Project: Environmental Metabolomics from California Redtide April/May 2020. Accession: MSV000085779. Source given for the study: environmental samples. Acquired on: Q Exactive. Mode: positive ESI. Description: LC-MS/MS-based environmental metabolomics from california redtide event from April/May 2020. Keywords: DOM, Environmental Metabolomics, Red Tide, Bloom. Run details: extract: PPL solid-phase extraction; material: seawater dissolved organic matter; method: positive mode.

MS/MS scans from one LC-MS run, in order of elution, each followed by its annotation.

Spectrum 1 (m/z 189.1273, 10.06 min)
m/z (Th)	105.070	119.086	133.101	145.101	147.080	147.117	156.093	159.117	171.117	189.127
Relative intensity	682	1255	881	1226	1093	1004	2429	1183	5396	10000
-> Ion formula C13H17O+; adduct and structure open.
Assigned peaks: 105.070 C8H9+ loss of C5H8O; 119.086 C9H11+ loss of C4H6O; 145.101 C11H13+ loss of C2H4O; 147.080 C10H11O+ loss of C3H6; 147.117 C11H15+ loss of C2H2O; 156.093 C12H12+•; 159.117 C12H15+ loss of CH2O; 171.117 C13H15+ loss of H2O; 189.127 C13H17O+ (precursor)

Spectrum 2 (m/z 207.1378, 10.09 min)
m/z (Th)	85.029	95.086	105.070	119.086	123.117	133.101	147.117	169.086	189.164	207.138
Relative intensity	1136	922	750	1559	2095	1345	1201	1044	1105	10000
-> Ion formula C13H19O2+; adduct and structure open.
Assigned peaks: 85.029 C4H5O2+ loss of C9H14; 95.086 C7H11+ loss of C6H8O2; 105.070 C8H9+ loss of C5H10O2; 119.086 C9H11+ loss of C4H8O2; 123.117 C9H15+ loss of C4H4O2; 147.117 C11H15+ loss of C2H4O2; 207.138 C13H19O2+ (precursor)

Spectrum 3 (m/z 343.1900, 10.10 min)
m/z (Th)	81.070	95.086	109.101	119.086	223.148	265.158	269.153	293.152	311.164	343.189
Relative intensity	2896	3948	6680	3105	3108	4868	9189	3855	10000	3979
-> Ion formula C21H27O4+; adduct and structure open.
Assigned peaks: 81.070 C6H9+; 95.086 C7H11+; 109.101 C8H13+; 119.086 C9H11+; 223.148 C17H19+ loss of C4H8O4; 265.158 C19H21O+ loss of C2H6O3; 269.153 C18H21O2+ loss of C3H6O2; 311.164 C20H23O3+ loss of CH4O; 343.189 C21H27O4+ (precursor)

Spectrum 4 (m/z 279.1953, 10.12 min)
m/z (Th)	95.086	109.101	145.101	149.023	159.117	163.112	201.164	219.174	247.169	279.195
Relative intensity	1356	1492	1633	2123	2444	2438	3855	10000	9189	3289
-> Ion formula C17H27O3+; adduct and structure open.
Assigned peaks: 95.086 C7H11+ loss of C10H16O3; 109.101 C8H13+ loss of C9H14O3; 145.101 C11H13+ loss of C6H14O3; 159.117 C12H15+ loss of C5H12O3; 163.112 C11H15O+ loss of C6H12O2; 201.164 C15H21+ loss of C2H6O3; 219.174 C15H23O+ loss of C2H4O2; 247.169 C16H23O2+ loss of CH4O; 279.195 C17H27O3+ (precursor)

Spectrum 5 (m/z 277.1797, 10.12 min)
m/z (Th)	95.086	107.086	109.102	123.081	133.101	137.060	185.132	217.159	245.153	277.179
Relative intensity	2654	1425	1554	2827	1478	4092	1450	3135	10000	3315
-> Ion formula C17H25O3+; adduct and structure open.
Assigned peaks: 95.086 C7H11+ loss of C10H14O3; 107.086 C8H11+ loss of C9H14O3; 109.102 C8H13+ loss of C9H12O3; 137.060 C8H9O2+ loss of C9H16O; 185.132 C14H17+ loss of C3H8O3; 217.159 C15H21O+ loss of C2H4O2; 245.153 C16H21O2+ loss of CH4O; 277.179 C17H25O3+ (precursor)
